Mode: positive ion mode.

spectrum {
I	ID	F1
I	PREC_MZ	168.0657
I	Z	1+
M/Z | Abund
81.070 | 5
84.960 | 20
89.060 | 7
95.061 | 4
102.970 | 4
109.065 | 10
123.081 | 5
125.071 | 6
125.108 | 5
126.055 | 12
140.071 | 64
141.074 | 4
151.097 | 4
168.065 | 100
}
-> Composition C8H10NO3+; not identified further. Retention 0.4 min.
Annotated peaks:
- 81.070 = C6H9+ loss of C2HNO3
- 109.065 = C7H9O+ loss of CHNO2
- 126.055 = C6H8NO2+ loss of C2H2O
- 140.071 = C7H10NO2+ loss of CO
- 168.065 = C8H10NO3+ precursor

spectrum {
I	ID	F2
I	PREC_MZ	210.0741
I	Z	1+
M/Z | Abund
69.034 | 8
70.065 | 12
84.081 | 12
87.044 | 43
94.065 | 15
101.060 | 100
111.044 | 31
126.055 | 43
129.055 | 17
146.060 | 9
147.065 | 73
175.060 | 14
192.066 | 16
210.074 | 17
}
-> Composition C8H13NNaO4+; not identified further. This ion alone may not settle the call. Retention 0.5 min.
Annotated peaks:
- 69.034 = C4H5O+
- 70.065 = C4H8N+
- 84.081 = C5H10N+
- 87.044 = C4H7O2+
- 94.065 = C6H8N+
- 101.060 = C5H9O2+
- 111.044 = C6H7O2+ loss of C2H6NNaO2
- 126.055 = C6H8NO2+ loss of C2H5NaO2
- 129.055 = C6H9O3+ loss of C2H4NNaO
- 147.065 = C6H11O4+ loss of C2H2NNa
- 210.074 = C8H13NNaO4+ precursor

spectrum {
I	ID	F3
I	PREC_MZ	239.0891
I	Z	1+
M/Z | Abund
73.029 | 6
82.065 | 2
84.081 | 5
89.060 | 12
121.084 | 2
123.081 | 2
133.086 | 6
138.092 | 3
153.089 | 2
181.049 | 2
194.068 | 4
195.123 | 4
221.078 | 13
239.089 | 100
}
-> Level 4: C8H10N6O3 | [M+H]+. Retention 0.6 min.
Annotated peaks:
- 73.029 = C3H5O2+
- 82.065 = C5H8N+
- 84.081 = C5H10N+
- 89.060 = C4H9O2+
- 181.049 = C7H7N3O3+•
- 194.068 = C7H8N5O2+ loss of CH3NO
- 221.078 = C8H9N6O2+ loss of H2O
- 239.089 = C8H11N6O3+ precursor

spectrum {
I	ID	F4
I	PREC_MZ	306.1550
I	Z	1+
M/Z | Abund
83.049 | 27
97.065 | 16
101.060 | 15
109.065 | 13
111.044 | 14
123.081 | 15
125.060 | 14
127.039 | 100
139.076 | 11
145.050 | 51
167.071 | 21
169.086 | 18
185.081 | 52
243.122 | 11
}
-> Ion C13H24NO7+, likely [M+NH4]+ of C13H20O7; structure open. Retention 1.3 min.
Annotated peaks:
- 83.049 = C5H7O+
- 97.065 = C6H9O+
- 101.060 = C5H9O2+
- 109.065 = C7H9O+
- 111.044 = C6H7O2+
- 125.060 = C7H9O2+
- 127.039 = C6H7O3+
- 139.076 = C8H11O2+
- 145.050 = C6H9O4+
- 167.071 = C9H11O3+
- 169.086 = C9H13O3+
- 185.081 = C9H13O4+
- 243.122 = C12H19O5+ loss of CH5NO2

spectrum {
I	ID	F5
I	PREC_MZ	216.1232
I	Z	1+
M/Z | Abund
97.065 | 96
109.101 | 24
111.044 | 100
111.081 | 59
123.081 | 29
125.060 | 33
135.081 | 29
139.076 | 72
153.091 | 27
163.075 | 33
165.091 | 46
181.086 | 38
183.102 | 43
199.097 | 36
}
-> Composition C10H18NO4+; not identified further. Retention 1.3 min.
Annotated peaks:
- 97.065 = C6H9O+
- 109.101 = C8H13+
- 111.044 = C6H7O2+
- 111.081 = C7H11O+
- 125.060 = C7H9O2+ loss of C3H9NO2
- 135.081 = C9H11O+ loss of CH7NO3
- 139.076 = C8H11O2+ loss of C2H7NO2
- 153.091 = C9H13O2+ loss of CH5NO2
- 163.075 = C10H11O2+ loss of 2 H2O + NH3
- 181.086 = C10H13O3+ loss of H2O + NH3
- 199.097 = C10H15O4+ loss of NH3

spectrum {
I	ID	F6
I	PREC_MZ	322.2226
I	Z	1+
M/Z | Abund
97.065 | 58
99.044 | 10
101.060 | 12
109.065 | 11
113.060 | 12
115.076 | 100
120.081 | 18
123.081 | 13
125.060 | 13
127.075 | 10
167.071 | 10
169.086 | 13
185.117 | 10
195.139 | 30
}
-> Ion C15H32NO6+, likely [M+NH4]+ of C15H28O6; structure open. Retention 1.9 min.
Annotated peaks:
- 97.065 = C6H9O+
- 99.044 = C5H7O2+
- 101.060 = C5H9O2+
- 109.065 = C7H9O+
- 113.060 = C6H9O2+
- 115.076 = C6H11O2+
- 125.060 = C7H9O2+
- 127.075 = C7H11O2+
- 167.071 = C9H11O3+
- 169.086 = C9H13O3+
- 195.139 = C12H19O2+

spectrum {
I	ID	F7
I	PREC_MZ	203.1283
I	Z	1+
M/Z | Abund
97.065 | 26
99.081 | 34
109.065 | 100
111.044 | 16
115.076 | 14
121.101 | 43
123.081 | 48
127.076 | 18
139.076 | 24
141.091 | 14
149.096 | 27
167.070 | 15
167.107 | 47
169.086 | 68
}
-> Ion C10H19O4+, likely [M+H]+ of C10H18O4; structure open. Retention 2.0 min.
Annotated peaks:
- 97.065 = C6H9O+
- 99.081 = C6H11O+
- 109.065 = C7H9O+ loss of C3H10O3
- 111.044 = C6H7O2+ loss of C4H12O2
- 115.076 = C6H11O2+ loss of C4H8O2
- 127.076 = C7H11O2+ loss of C3H8O2
- 139.076 = C8H11O2+ loss of C2H8O2
- 141.091 = C8H13O2+ loss of C2H6O2
- 149.096 = C10H13O+ loss of 3 H2O
- 167.107 = C10H15O2+ loss of 2 H2O
- 169.086 = C9H13O3+ loss of CH6O

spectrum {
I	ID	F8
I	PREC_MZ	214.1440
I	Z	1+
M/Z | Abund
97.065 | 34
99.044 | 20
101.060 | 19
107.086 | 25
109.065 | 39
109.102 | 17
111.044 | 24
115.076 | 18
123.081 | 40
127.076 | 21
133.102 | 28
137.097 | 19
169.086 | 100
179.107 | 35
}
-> Composition C11H20NO3+; not identified further. Retention 2.1 min.
Annotated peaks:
- 97.065 = C6H9O+
- 99.044 = C5H7O2+
- 101.060 = C5H9O2+
- 107.086 = C8H11+
- 109.065 = C7H9O+
- 109.102 = C8H13+
- 111.044 = C6H7O2+
- 115.076 = C6H11O2+ loss of C5H9NO
- 127.076 = C7H11O2+ loss of C4H9NO
- 133.102 = C10H13+ loss of CH7NO3
- 169.086 = C9H13O3+ loss of C2H7N
- 179.107 = C11H15O2+ loss of H2O + NH3

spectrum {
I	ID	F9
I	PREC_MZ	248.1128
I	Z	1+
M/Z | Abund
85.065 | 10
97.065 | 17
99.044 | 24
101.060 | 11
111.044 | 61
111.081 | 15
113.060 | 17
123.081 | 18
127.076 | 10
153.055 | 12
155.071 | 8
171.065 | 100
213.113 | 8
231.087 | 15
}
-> Ion C10H18NO6+, likely [M+NH4]+ of C10H14O6; structure open. Retention 2.5 min.
Annotated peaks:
- 85.065 = C5H9O+
- 97.065 = C6H9O+
- 99.044 = C5H7O2+
- 101.060 = C5H9O2+
- 111.044 = C6H7O2+
- 111.081 = C7H11O+
- 113.060 = C6H9O2+
- 127.076 = C7H11O2+
- 153.055 = C8H9O3+ loss of C2H9NO3
- 155.071 = C8H11O3+ loss of C2H7NO3
- 171.065 = C8H11O4+ loss of C2H7NO2
- 231.087 = C10H15O6+ loss of NH3

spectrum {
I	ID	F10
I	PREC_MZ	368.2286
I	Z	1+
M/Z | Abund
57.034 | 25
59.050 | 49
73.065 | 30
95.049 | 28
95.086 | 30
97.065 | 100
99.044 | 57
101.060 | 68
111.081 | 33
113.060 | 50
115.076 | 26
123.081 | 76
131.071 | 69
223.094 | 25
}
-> Ion C16H34NO8+, likely [M+NH4]+ of C16H30O8; structure open. Retention 3.0 min.
Annotated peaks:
- 57.034 = C3H5O+
- 59.050 = C3H7O+
- 73.065 = C4H9O+
- 95.049 = C6H7O+
- 95.086 = C7H11+
- 97.065 = C6H9O+
- 99.044 = C5H7O2+
- 101.060 = C5H9O2+
- 111.081 = C7H11O+
- 113.060 = C6H9O2+
- 115.076 = C6H11O2+
- 131.071 = C6H11O3+

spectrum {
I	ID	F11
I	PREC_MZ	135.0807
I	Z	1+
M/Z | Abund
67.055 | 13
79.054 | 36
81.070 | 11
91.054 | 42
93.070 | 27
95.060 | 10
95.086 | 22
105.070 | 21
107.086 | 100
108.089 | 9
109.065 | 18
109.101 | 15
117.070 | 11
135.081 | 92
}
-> Composition C9H11O+; not identified further. Retention 3.0 min.
Annotated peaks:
- 67.055 = C5H7+ loss of C4H4O
- 79.054 = C6H7+ loss of C3H4O
- 81.070 = C6H9+ loss of C3H2O
- 91.054 = C7H7+ loss of C2H4O
- 93.070 = C7H9+ loss of C2H2O
- 105.070 = C8H9+ loss of CH2O
- 107.086 = C8H11+ loss of CO
- 109.065 = C7H9O+ loss of C2H2
- 117.070 = C9H9+ loss of H2O
- 135.081 = C9H11O+ precursor

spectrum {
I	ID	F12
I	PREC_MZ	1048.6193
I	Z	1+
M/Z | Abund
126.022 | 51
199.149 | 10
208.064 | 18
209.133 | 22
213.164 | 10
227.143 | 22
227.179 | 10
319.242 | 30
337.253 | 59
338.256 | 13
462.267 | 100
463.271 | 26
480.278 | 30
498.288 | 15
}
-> Composition C52H94N3O14S2+; not identified further. This ion alone may not settle the call. Retention 3.6 min.
Annotated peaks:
- 126.022 = C2H8NO3S+
- 199.149 = C15H19+
- 208.064 = C7H14NO4S+
- 213.164 = C16H21+
- 227.143 = C16H19O+
- 227.179 = C17H23+

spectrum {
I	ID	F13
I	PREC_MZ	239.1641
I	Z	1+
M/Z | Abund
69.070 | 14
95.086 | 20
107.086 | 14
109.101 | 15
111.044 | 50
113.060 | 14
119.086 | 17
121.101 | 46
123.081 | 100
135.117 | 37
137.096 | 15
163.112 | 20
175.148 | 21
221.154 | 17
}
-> Level 3: related to the [M+H]+ ion of Walleminone, C=C1CC(O)C(O)C(C)C(=O)CC2C1CC2(C)C, with -CH2 (-14.0157 Da). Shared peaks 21, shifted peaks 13. That gives C14H22O3 ([M+H]+). The formula is firmer than the structure. Retention 3.6 min.
Annotated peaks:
- 69.070 = C5H9+
- 95.086 = C7H11+
- 107.086 = C8H11+
- 109.101 = C8H13+
- 111.044 = C6H7O2+
- 119.086 = C9H11+
- 135.117 = C10H15+
- 163.112 = C11H15O+ loss of C3H8O2
- 175.148 = C13H19+ loss of CH2O2 + H2O
- 221.154 = C14H21O2+ loss of H2O

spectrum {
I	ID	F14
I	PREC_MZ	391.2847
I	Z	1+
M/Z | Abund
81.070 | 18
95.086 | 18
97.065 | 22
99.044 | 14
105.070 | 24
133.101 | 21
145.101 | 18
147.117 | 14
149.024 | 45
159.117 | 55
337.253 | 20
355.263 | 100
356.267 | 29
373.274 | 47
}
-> Composition C24H39O4+; not identified further. Likely class: Steroids and steroid derivatives. Retention 4.0 min.
Annotated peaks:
- 81.070 = C6H9+
- 95.086 = C7H11+
- 97.065 = C6H9O+
- 99.044 = C5H7O2+
- 105.070 = C8H9+
- 133.101 = C10H13+
- 145.101 = C11H13+
- 147.117 = C11H15+
- 149.024 = C8H5O3+
- 159.117 = C12H15+
- 337.253 = C24H33O+ loss of 3 H2O
- 355.263 = C24H35O2+ loss of 2 H2O
- 373.274 = C24H37O3+ loss of H2O

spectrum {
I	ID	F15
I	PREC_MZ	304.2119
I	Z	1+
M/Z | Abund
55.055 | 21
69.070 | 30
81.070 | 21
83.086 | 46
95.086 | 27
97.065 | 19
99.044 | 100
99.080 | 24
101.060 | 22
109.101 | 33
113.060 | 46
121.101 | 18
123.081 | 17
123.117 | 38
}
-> Composition C15H30NO5+; not identified further. Retention 4.1 min.
Annotated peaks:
- 55.055 = C4H7+
- 69.070 = C5H9+
- 81.070 = C6H9+
- 83.086 = C6H11+
- 95.086 = C7H11+
- 97.065 = C6H9O+
- 99.044 = C5H7O2+
- 99.080 = C6H11O+
- 101.060 = C5H9O2+
- 109.101 = C8H13+
- 113.060 = C6H9O2+
- 123.117 = C9H15+

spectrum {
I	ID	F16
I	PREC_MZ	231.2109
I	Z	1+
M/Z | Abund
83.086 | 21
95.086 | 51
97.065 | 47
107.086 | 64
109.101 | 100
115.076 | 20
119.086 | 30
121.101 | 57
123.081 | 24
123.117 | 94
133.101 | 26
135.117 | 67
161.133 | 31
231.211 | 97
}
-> Composition C17H27+; not identified further. Retention 4.7 min.
Annotated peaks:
- 83.086 = C6H11+
- 95.086 = C7H11+
- 107.086 = C8H11+
- 109.101 = C8H13+
- 119.086 = C9H11+
- 123.117 = C9H15+
- 133.101 = C10H13+ loss of C7H14
- 135.117 = C10H15+ loss of C7H12
- 161.133 = C12H17+ loss of C5H10
- 231.211 = C17H27+ precursor
Structure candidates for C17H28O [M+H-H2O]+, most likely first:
- OC1(C2CCC3CCCCC3C2)C2CCCCC21 (10%)
- 8-(cyclohepten-1-yl)spiro[4.5]decan-8-ol, OC1(C2=CCCCCC2)CCC2(CCCC2)CC1 (5%)
- di(cycloocten-1-yl)methanol, OC(C1=CCCCCCC1)C1=CCCCCCC1 (4%)
- none of these (81%)

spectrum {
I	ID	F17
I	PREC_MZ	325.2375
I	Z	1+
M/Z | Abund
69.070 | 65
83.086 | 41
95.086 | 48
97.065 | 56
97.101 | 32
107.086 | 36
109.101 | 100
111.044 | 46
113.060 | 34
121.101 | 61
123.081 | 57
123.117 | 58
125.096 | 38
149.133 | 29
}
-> Level 3: related to FA 18:2;O, with +CO (+27.9949 Da). 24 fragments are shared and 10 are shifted. So [M+H]+ of C19H32O4. The link is tentative. Retention 4.7 min.
Annotated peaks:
- 69.070 = C5H9+
- 83.086 = C6H11+
- 95.086 = C7H11+
- 97.065 = C6H9O+
- 97.101 = C7H13+
- 107.086 = C8H11+
- 109.101 = C8H13+
- 111.044 = C6H7O2+
- 113.060 = C6H9O2+
- 123.117 = C9H15+
- 125.096 = C8H13O+
- 149.133 = C11H17+

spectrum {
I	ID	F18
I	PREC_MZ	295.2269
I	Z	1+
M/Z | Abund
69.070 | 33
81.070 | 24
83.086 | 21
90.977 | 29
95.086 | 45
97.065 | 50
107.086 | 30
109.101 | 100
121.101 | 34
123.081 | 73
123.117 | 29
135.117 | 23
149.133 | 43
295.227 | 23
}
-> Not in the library, but it fragments like FA 18:4 offset by +18.0106 = +H2O. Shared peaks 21, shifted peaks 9. Ion formula C18H31O3+. The scaffold is a hypothesis. Retention 4.8 min.
Annotated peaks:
- 69.070 = C5H9+
- 81.070 = C6H9+
- 83.086 = C6H11+
- 95.086 = C7H11+
- 97.065 = C6H9O+
- 107.086 = C8H11+
- 109.101 = C8H13+
- 123.117 = C9H15+
- 135.117 = C10H15+
- 149.133 = C11H17+
- 295.227 = C18H31O3+ precursor

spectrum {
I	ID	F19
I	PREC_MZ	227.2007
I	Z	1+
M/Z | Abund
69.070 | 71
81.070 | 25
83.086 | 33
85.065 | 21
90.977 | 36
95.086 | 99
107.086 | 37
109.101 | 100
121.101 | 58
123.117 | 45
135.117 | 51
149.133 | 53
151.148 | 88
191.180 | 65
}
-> Ion C14H27O2+, likely [M+H]+ of C14H26O2; structure open. Retention 4.8 min.
Annotated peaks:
- 69.070 = C5H9+
- 81.070 = C6H9+
- 83.086 = C6H11+
- 85.065 = C5H9O+
- 95.086 = C7H11+
- 107.086 = C8H11+
- 109.101 = C8H13+
- 123.117 = C9H15+
- 149.133 = C11H17+ loss of C3H10O2
- 151.148 = C11H19+ loss of C3H8O2
- 191.180 = C14H23+ loss of 2 H2O

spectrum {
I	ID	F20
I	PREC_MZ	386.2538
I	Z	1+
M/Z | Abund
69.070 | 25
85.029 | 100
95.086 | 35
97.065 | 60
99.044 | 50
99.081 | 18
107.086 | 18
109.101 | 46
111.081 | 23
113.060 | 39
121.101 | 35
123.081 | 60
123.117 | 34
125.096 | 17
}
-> Lipid: CAR 13:2;O2 (C20H35NO6, [M+H]+). Retention 5.0 min.
Annotated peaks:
- 69.070 = C5H9+
- 85.029 = C4H5O2+
- 95.086 = C7H11+
- 97.065 = C6H9O+
- 99.044 = C5H7O2+
- 99.081 = C6H11O+
- 107.086 = C8H11+
- 109.101 = C8H13+
- 111.081 = C7H11O+
- 113.060 = C6H9O2+
- 123.117 = C9H15+
- 125.096 = C8H13O+

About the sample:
Organism or sample type: Mus musculus
MS platform: Q Exactive
Preparation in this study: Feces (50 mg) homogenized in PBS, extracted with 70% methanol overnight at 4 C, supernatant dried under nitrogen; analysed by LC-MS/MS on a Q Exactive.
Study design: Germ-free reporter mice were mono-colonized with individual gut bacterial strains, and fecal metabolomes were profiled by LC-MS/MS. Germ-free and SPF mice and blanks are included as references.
Sample metadata: treatment: mono-colonized with Bacteroides uniformis; material: feces
Data set: Mono-Colonized GF Reporter Mice
